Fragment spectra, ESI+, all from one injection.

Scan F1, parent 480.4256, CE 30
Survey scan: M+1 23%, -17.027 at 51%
57.070 27 C4H9+
69.070 7 C5H9+
71.086 30 C5H11+
81.070 8 C6H9+
83.085 6 C6H11+
85.101 17 C6H13+
89.060 100
95.086 7 C7H11+
97.101 8 C7H13+
133.086 55
177.112 12
239.149 24 C10H23O6+
463.400 47 C26H55O6+ (loss of NH3)
464.403 8
Annotation: Ion C26H58NO6+, likely [M+NH4]+ of C26H54O6; structure open. Likely class: Organooxygen compounds. It comes off at 5.4 min.
Chance of each structure for C26H54O6 [M+NH4]+: 2-[2-[2-[2-(2-hexadecoxyethoxy)ethoxy]ethoxy]ethoxy]ethanol, CCCCCCCCCCCCCCCCOCCOCCOCCOCCOCCO: 48% | not listed: 52%

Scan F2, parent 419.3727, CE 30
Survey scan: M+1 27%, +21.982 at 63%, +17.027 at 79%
57.070 32 C4H9+
69.070 4 C5H9+
71.086 29 C5H11+
73.065 3 C4H9O+
83.086 4 C6H11+
85.101 19 C6H13+
89.060 100
97.101 4 C7H13+
107.070 5 C4H11O3+
133.086 36
151.096 6 C6H15O4+
177.112 6
195.123 26 C8H19O5+
419.371 12 C24H51O5+ precursor
Annotation: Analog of 3,6,9,12-Tetraoxatetracosan-1-ol (CCCCCCCCCCCCOCCOCCOCCOCCO); mass difference +56.0626, +C4H8. Ion C24H51O5+, neutral C24H50O5. Most simply C4H8 more (longer chain), position undetermined. The scaffold is a hypothesis. It comes off at 5.4 min.

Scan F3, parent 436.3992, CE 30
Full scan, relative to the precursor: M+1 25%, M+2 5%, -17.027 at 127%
57.070 28 C4H9+
69.070 5 C5H9+
71.086 28 C5H11+
83.086 5 C6H11+
85.101 17 C6H13+
89.060 100
95.085 6 C7H11+
133.086 40
149.023 16
151.096 5 C6H15O4+
177.112 11
195.123 39 C8H19O5+
419.374 56 C24H51O5+ (loss of NH3)
420.376 8
Annotation: Ion C24H54NO5+, likely [M+NH4]+ of C24H50O5; structure open. Likely class: Organooxygen compounds. It comes off at 5.4 min.
Chance of each structure for C24H50O5 [M+NH4]+: 2-[2-[2-(2-hexadecoxyethoxy)ethoxy]ethoxy]ethanol, CCCCCCCCCCCCCCCCOCCOCCOCCOCCO: 43% | not listed: 57%

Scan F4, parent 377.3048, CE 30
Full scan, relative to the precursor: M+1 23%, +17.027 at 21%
69.070 4 C5H9+
71.086 3 C5H11+
81.070 4 C6H9+
95.086 3 C7H11+
109.101 2 C8H13+
120.081 2
121.101 2 C9H13+
123.080 8 C8H11O+
147.117 2 C11H15+
166.086 2
179.143 32 C12H19O+ (loss of C12H22O2)
321.243 5 C20H33O3+ (loss of C4H8)
331.263 7 C22H35O2+ (loss of C2H6O)
377.305 100 C24H41O3+ precursor
Annotation: Ion formula C24H41O3+; adduct and structure open. Likely class: Fatty Acyls. It comes off at 5.4 min.

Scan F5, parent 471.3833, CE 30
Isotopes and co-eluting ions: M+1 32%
81.070 12 C6H9+
95.085 17 C7H11+
109.101 62 C8H13+
119.086 23 C9H11+
121.101 11 C9H13+
133.101 14 C10H13+
135.117 61 C10H15+
137.096 18 C9H13O+
151.112 9 C10H15O+
151.148 9 C11H19+
175.148 24 C13H19+
193.159 100 C13H21O+
279.232 10 C18H31O2+ (loss of C13H20O)
471.384 9 C31H51O3+ precursor
Annotation: Ion formula probably C31H51O3+. It comes off at 5.4 min.

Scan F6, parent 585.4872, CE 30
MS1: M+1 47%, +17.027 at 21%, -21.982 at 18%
69.070 30 C5H9+
81.070 65 C6H9+
93.070 36 C7H9+
95.086 60 C7H11+
107.085 46 C8H11+
109.101 100 C8H13+
119.085 40 C9H11+
121.101 49 C9H13+
123.117 33 C9H15+
133.101 43 C10H13+
135.117 31 C10H15+
145.101 36 C11H13+
147.117 37 C11H15+
159.117 29 C12H15+
Annotation: Ion formula probably C38H65O4+. It comes off at 5.4 min.

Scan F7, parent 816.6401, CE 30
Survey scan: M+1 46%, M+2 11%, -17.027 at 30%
87.044 12 C4H7O2+
89.060 100 C4H9O2+
97.101 9 C7H13+
111.117 4 C8H15+
117.091 11 C6H13O2+
130.086 4
131.071 4 C6H11O3+
133.086 65 C6H13O3+
177.112 22 C8H17O4+
221.138 6 C10H21O5+
341.342 9 C22H45O2+
385.367 5 C24H49O3+
799.619 17
816.643 35 C42H90NO13+ precursor
Annotation: Ion C42H90NO13+, likely [M+NH4]+ of C42H86O13; structure open. Likely class: Organooxygen compounds. It comes off at 5.4 min.
Chance of each structure for C42H86O13 [M+NH4]+: CCCCCCCCCCCCCCCCCCOCCOCCOCCOCCOCCOCCOCCOCCOCCOCCOCCOCCO: 30% | not listed: 70%

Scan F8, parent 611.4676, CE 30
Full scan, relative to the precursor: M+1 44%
67.054 8 C5H7+
81.070 11 C6H9+
93.070 7 C7H9+
95.086 11 C7H11+
109.101 7 C8H13+
119.086 7 C9H11+
121.101 7 C9H13+
133.101 7 C10H13+
145.101 6 C11H13+
147.117 7 C11H15+
259.206 7 C18H27O+
335.259 6 C21H35O3+
593.454 8
611.467 100 C39H63O5+ precursor
Annotation: Ion formula C39H63O5+; adduct and structure open. It comes off at 5.4 min.

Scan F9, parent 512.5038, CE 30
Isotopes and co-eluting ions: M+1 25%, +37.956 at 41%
56.946 5
81.070 6 C6H9+
88.076 4 C4H10NO+
95.085 5 C7H11+
121.101 5 C9H13+
228.232 6 C14H30NO+
256.264 43 C16H34NO+
257.267 4
261.221 4 C18H29O+
274.274 4 C16H36NO2+
283.263 38 C18H35O2+
311.295 5 C20H39O2+
495.420 6
512.506 100 C32H66NO3+ precursor
Annotation: Ion formula C32H66NO3+; adduct and structure open. It comes off at 5.4 min.

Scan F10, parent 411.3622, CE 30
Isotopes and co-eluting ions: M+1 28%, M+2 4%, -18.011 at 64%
57.070 6 C4H9+
69.070 11 C5H9+
81.070 6 C6H9+
83.086 25 C6H11+
95.085 9 C7H11+
97.101 6 C7H13+
109.101 7 C8H13+
133.101 5 C10H13+
159.117 6 C12H15+
187.148 6 C14H19+
271.206 6 C19H27O+ (loss of C10H20)
313.251 5
393.354 12
411.364 100 C29H47O+ precursor
Annotation: Ion formula C29H47O+; adduct and structure open. Likely class: Steroids and steroid derivatives. It comes off at 5.4 min.

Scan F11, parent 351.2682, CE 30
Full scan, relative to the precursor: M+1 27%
69.070 69 C5H9+
81.070 44 C6H9+
95.086 69 C7H11+
105.070 56 C8H9+
107.086 64 C8H11+
109.101 68 C8H13+
119.086 100 C9H11+
121.101 69 C9H13+
131.086 53 C10H11+
133.101 56 C10H13+
145.101 61 C11H13+
157.101 57 C12H13+ (loss of C13H22O)
161.096 87 C11H13O+ (loss of C14H22)
351.270 71 C25H35O+ precursor
Annotation: Level 4: C25H35O+. It comes off at 5.4 min.

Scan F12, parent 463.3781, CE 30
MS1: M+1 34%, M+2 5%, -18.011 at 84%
57.070 34 C4H9+
69.070 15 C5H9+
71.086 29 C5H11+
83.086 14 C6H11+
85.101 18 C6H13+
127.075 57 C7H11O2+
139.075 86 C8H11O2+
177.091 16 C11H13O2+
319.300 18 C22H39O+ (loss of C7H12O3)
347.332 24 C24H43O+ (loss of C5H8O3)
417.373 33 C28H49O2+ (loss of CH2O2)
445.368 82 C29H49O3+ (loss of H2O)
446.370 17
463.379 100 C29H51O4+ precursor
Annotation: Ion formula C29H51O4+; adduct and structure open. It comes off at 5.4 min.

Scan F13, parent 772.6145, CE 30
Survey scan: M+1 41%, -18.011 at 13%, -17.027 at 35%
83.086 8 C6H11+
85.101 16 C6H13+
87.044 10 C4H7O2+
89.060 100 C4H9O2+
97.101 9 C7H13+
117.091 12 C6H13O2+
133.086 66 C6H13O3+
177.112 22 C8H17O4+
184.073 15 C9H12O4+•
341.341 8 C22H45O2+
535.270 8
593.275 6
755.588 18 C40H83O12+ (loss of NH3)
772.618 31 C40H86NO12+ precursor
Annotation: Ion C40H86NO12+, likely [M+NH4]+ of C40H82O12; structure open. Likely class: Organooxygen compounds. It comes off at 5.4 min.
Chance of each structure for C40H82O12 [M+NH4]+: CCCCCCCCCCCCCCCCCCOCCOCCOCCOCCOCCOCCOCCOCCOCCOCCOCCO: 51% | not listed: 49%

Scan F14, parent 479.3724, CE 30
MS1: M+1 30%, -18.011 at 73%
57.070 81 C4H9+
69.070 25 C5H9+
71.086 78 C5H11+
81.070 23 C6H9+
83.086 20 C6H11+
85.101 49 C6H13+
95.085 27 C7H11+
97.101 19 C7H13+
101.060 22 C5H9O2+
127.075 91 C7H11O2+
129.055 100 C6H9O3+
149.133 22 C11H17+
163.148 19 C12H19+
479.368 22 C29H51O5+ precursor
Annotation: Ion formula probably C29H51O5+. This ion alone may not settle the call. It comes off at 5.5 min.

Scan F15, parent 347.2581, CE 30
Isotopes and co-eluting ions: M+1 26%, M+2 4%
69.070 2 C5H9+
81.070 2 C6H9+
95.085 2 C7H11+
97.065 3 C6H9O+
107.085 2 C8H11+
109.065 2 C7H9O+
135.081 15 C9H11O+
149.096 2 C10H13O+ (loss of C12H22O2)
177.128 20 C12H17O+ (loss of C10H18O2)
178.131 2
191.143 5 C13H19O+ (loss of C9H16O2)
291.196 6 C18H27O3+ (loss of C4H8)
329.248 3 C22H33O2+ (loss of H2O)
347.258 100 C22H35O3+ precursor
Annotation: Ion formula C22H35O3+; adduct and structure open. It comes off at 5.5 min.

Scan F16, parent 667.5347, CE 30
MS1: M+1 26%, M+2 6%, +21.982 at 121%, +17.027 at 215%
71.086 19 C5H11+
73.065 6 C4H9O+
83.086 7 C6H11+
85.101 22 C6H13+
87.044 7 C4H7O2+
89.060 100
97.101 8 C7H13+
111.117 6 C8H15+
117.091 8 C6H13O2+
133.086 60
177.112 18
595.283 10
623.512 7
667.529 12 C36H75O10+ precursor
Annotation: Ion formula C36H75O10+; adduct and structure open. It comes off at 5.5 min.

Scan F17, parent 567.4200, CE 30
105.070 42 C8H9+
107.086 49 C8H11+
119.086 98 C9H11+
121.101 51 C9H13+
133.101 65 C10H13+
145.101 89 C11H13+
157.101 53 C12H13+
159.117 53 C12H15+
171.117 46 C13H15+
173.132 49 C13H17+
175.148 46 C13H19+
209.133 43 C16H17+
338.261 52 C24H34O+•
476.365 100 C33H48O2+•
Annotation: Level 4: C40H54O2 | [M+H]+. It comes off at 5.5 min.

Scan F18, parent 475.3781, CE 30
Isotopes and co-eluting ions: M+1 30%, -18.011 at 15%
81.070 63 C6H9+
93.070 26 C7H9+
95.086 84 C7H11+
107.086 29 C8H11+
109.101 39 C8H13+
119.086 50 C9H11+
121.101 36 C9H13+
133.101 43 C10H13+
135.117 33 C10H15+
145.101 28 C11H13+
161.133 50 C12H17+
173.132 26 C13H17+
338.260 39
475.378 100 C30H51O4+ precursor
Annotation: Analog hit: Panaxatriol | CC1(C)CCCC(C)(C2CCC3(C)C2C(O)CC2C4(C)CCC(O)C(C)(C)C4C(O)CC23C)O1 | [M+H-H2O]+ | delta +15.9949 | +O. That gives C30H51O4+. Likely change: an extra oxygen (hydroxylated or oxidized form). Treat the relationship as a lead only. It comes off at 5.5 min.

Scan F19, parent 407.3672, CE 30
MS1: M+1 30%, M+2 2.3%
81.070 11 C6H9+
95.086 24 C7H11+
109.101 19 C8H13+
121.101 10 C9H13+
123.117 10 C9H15+
135.117 11 C10H15+
137.133 9 C10H17+
149.132 9 C11H17+
189.164 9 C14H21+
191.180 11 C14H23+
203.180 19 C15H23+
217.195 9 C16H25+ (loss of C14H22)
269.227 9 C20H29+ (loss of C10H18)
407.368 100 C30H47+ precursor
Annotation: Ion formula C30H47+; adduct and structure open. It comes off at 5.5 min.

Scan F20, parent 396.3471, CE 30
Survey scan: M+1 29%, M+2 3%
69.070 4
81.070 3 C6H9+
83.086 2 C6H11+
86.096 100 C5H12N+
87.100 2
95.086 3 C7H11+
97.101 2 C7H13+
109.101 2 C8H13+
121.101 3 C9H13+
132.102 86 C6H14NO2+
133.105 3
135.117 3 C10H15+
350.343 3
Annotation: [M+H]+ of FA 18:1 amide of leucine, C24H45NO3; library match, given at the level the spectrum supports. Belongs to N-acyl amide. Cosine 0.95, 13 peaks. It comes off at 5.5 min.

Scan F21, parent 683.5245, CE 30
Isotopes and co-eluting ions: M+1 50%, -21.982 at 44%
79.054 6 C6H7+
81.070 10 C6H9+
93.070 8 C7H9+
95.085 10 C7H11+
107.086 6 C8H11+
121.101 6 C9H13+
179.143 19 C12H19O+
303.268 7 C21H35O+
331.263 72 C22H35O2+
332.267 9
333.280 13 C22H37O2+
335.258 9 C21H35O3+
405.300 6 C25H41O4+
683.524 100 C43H71O6+ precursor
Annotation: Precursor ion composition C43H71O6+; no structure assigned. It comes off at 5.5 min.

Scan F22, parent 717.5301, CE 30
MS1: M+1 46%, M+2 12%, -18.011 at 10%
81.070 26 C6H9+
93.070 19 C7H9+
95.086 27 C7H11+
107.086 20 C8H11+
109.101 19 C8H13+
119.086 18 C9H11+
121.101 18 C9H13+
179.143 41 C12H19O+
303.269 20 C21H35O+
331.263 100 C22H35O2+
349.274 62 C22H37O3+
683.524 67
684.532 18
699.519 29 C43H71O7+ (loss of H2O)
Annotation: Formula C43H72O8 ([M+H]+), rings plus double bonds: 8. No structure assigned. It comes off at 5.5 min.

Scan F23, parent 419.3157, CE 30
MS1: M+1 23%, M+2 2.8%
57.070 54 C4H9+
69.070 7 C5H9+
71.086 100 C5H11+
81.070 5 C6H9+
85.101 60 C6H13+
95.086 6 C7H11+
109.065 5 C7H9O+
109.101 6 C8H13+
119.085 9 C9H11+
121.102 6 C9H13+
135.081 5 C9H11O+
145.101 7 C11H13+
149.023 60 C8H5O3+
153.055 12 C8H9O3+
Annotation: Ion formula C26H43O4+; adduct and structure open. Likely class: Benzene and substituted derivatives. It comes off at 5.5 min.

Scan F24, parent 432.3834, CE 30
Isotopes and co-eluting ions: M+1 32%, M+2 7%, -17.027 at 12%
57.070 5 C4H9+
71.086 3 C5H11+
85.101 3 C6H13+
95.086 3 C7H11+
121.065 100 C8H9O+
122.068 4
138.091 44 C8H12NO+
432.384 59 C28H50NO2+ precursor
Annotation: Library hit: CCCCCCCCCCCCCCCCCCCC(=O)NCCc1ccc(O)cc1; C28H49NO2; [M+H]+. Chain, branch and double-bond positions are not determined. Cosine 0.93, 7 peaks. It comes off at 5.6 min.

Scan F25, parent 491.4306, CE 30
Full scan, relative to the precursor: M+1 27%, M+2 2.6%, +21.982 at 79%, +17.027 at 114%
57.070 24 C4H9+
69.070 5 C5H9+
71.086 25 C5H11+
73.065 5 C4H9O+
83.086 4 C6H11+
85.101 18 C6H13+
89.060 100
97.101 6 C7H13+
111.117 3
133.086 41
151.097 5 C6H15O4+
177.112 9
239.149 13 C10H23O6+
491.437 9
Annotation: Ion formula C28H59O6+; adduct and structure open. Likely class: Organooxygen compounds. It comes off at 5.6 min.

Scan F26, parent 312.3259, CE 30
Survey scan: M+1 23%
57.070 2 C4H9+
69.070 1 C5H9+
71.086 1 C5H11+
74.060 1 C3H8NO+
83.086 1 C6H11+
88.076 4 C4H10NO+
95.086 1 C7H11+
102.091 2 C5H12NO+
116.107 1 C6H14NO+ (loss of C14H28)
312.326 100 C20H42NO+ precursor
Annotation: Ion formula C20H42NO+; adduct and structure open. Likely class: Fatty Acyls. May be an in-source fragment. It comes off at 5.6 min.

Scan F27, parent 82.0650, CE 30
40.026 2
41.039 100 C3H5+ (loss of C2H3N)
42.034 14 C2H4N+ (loss of C3H4)
43.054 2
55.054 42 C4H7+ (loss of HCN)
59.049 3
79.054 8
82.065 35 C5H8N+ precursor
Annotation: Ion formula C5H8N+; adduct and structure open. It comes off at 5.6 min.

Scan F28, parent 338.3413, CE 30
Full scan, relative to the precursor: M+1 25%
57.070 19 C4H9+
69.070 22 C5H9+
71.086 13 C5H11+
81.070 11 C6H9+
83.086 26 C6H11+
95.085 15 C7H11+
97.101 22 C7H13+
109.101 9 C8H13+
111.117 13 C8H15+
114.091 9 C6H12NO+
135.117 11 C10H15+
303.305 18 C22H39+ (loss of H2O + NH3)
321.315 31 C22H41O+ (loss of NH3)
338.342 100 C22H44NO+ precursor
Annotation: Ion formula C22H44NO+; adduct and structure open. Likely class: Fatty Acyls. May be an in-source fragment. It comes off at 5.6 min.

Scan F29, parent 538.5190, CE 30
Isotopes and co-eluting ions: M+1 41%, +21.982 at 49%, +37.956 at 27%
60.044 13 C2H6NO+
81.070 8 C6H9+
95.085 9 C7H11+
121.101 9 C9H13+
256.264 31 C16H34NO+
264.269 11 C18H34N+
282.279 54 C18H36NO+
283.283 12
299.306 7
300.286 6
309.279 8 C20H37O2+
520.509 100 C34H66NO2+ (loss of H2O)
521.512 24
538.522 40 C34H68NO3+ precursor
Annotation: Lipid Cer 34:1;O2 (C34H67NO3, [M+H]+); chains and positions are not fixed. It comes off at 5.6 min.

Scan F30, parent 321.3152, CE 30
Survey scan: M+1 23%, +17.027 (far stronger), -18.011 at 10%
55.054 13 C4H7+
57.070 16 C4H9+
67.054 11 C5H7+
69.070 36 C5H9+
81.070 25 C6H9+
83.085 36 C6H11+
95.085 27 C7H11+
97.101 33 C7H13+
109.101 20 C8H13+
111.117 14 C8H15+
123.117 11 C9H15+ (loss of C13H26O)
135.117 12 C10H15+ (loss of C12H26O)
303.305 22 C22H39+ (loss of H2O)
321.315 100 C22H41O+ precursor
Annotation: Ion formula C22H41O+; adduct and structure open. Likely class: Fatty Acyls. May be an in-source fragment. It comes off at 5.6 min.

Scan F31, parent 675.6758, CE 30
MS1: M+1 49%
81.070 7 C6H9+
83.086 12 C6H11+
95.085 7 C7H11+
97.101 12 C7H13+
100.076 4
109.101 6 C8H13+
111.117 6 C8H15+
114.091 4 C6H12NO+
135.117 6 C10H15+
149.133 5 C11H17+
303.305 11 C22H39+
321.316 20 C22H41O+
338.342 100 C22H44NO+
339.345 12
Annotation: Ion formula C44H87N2O2+; adduct and structure open. It comes off at 5.6 min.

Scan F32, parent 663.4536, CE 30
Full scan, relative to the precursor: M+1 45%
327.078 5 C18H16O4P+
383.141 21 C22H24O4P+
384.144 2
439.203 49 C26H32O4P+
440.207 7
495.266 100 C30H40O4P+ (loss of C12H24)
496.269 17
551.328 60 C34H48O4P+ (loss of C8H16)
552.332 11
607.391 51 C38H56O4P+ (loss of C4H8)
608.394 10
663.454 22 C42H64O4P+ precursor
Annotation: Tris(2,4-di-tert-butylphenyl)phosphate, C42H63O4P, [M+H]+, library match (level 2). SMILES O=P(Oc1ccc(C(C)(C)C)cc1C(C)(C)C)(Oc1ccc(C(C)(C)C)cc1C(C)(C)C)Oc1ccc(C(C)(C)C)cc1C(C)(C)C. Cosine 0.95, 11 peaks. It comes off at 5.6 min.

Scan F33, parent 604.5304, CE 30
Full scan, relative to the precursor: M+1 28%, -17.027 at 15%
67.054 11 C5H7+
69.070 7 C5H9+
71.086 7 C5H11+
81.070 17 C6H9+
83.086 7 C6H11+
93.070 6 C7H9+
95.085 18 C7H11+
97.101 6 C7H13+
109.101 9 C8H13+
123.117 5 C9H15+
304.264 5 C20H34NO+
306.279 100 C20H36NO+
307.284 11
324.290 33 C20H38NO2+
Annotation: Level 4: C38H70NO4+. It comes off at 5.7 min.

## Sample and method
Organism or sample type: Medicago sativa (alfalfa silage)
Instrument: Thermo Orbitrap Exploris 120
Run details: material: alfalfa silage; treatment: Lactiplantibacillus plantarum BX62 inoculation; method: positive mode; sample source: BX62 Silage; factor: BX62 inoculation; chromatography: Reversed phase; Phenomenex Kinetex HILIC (50 x 2.1 mm, 2.6 μm)
Project: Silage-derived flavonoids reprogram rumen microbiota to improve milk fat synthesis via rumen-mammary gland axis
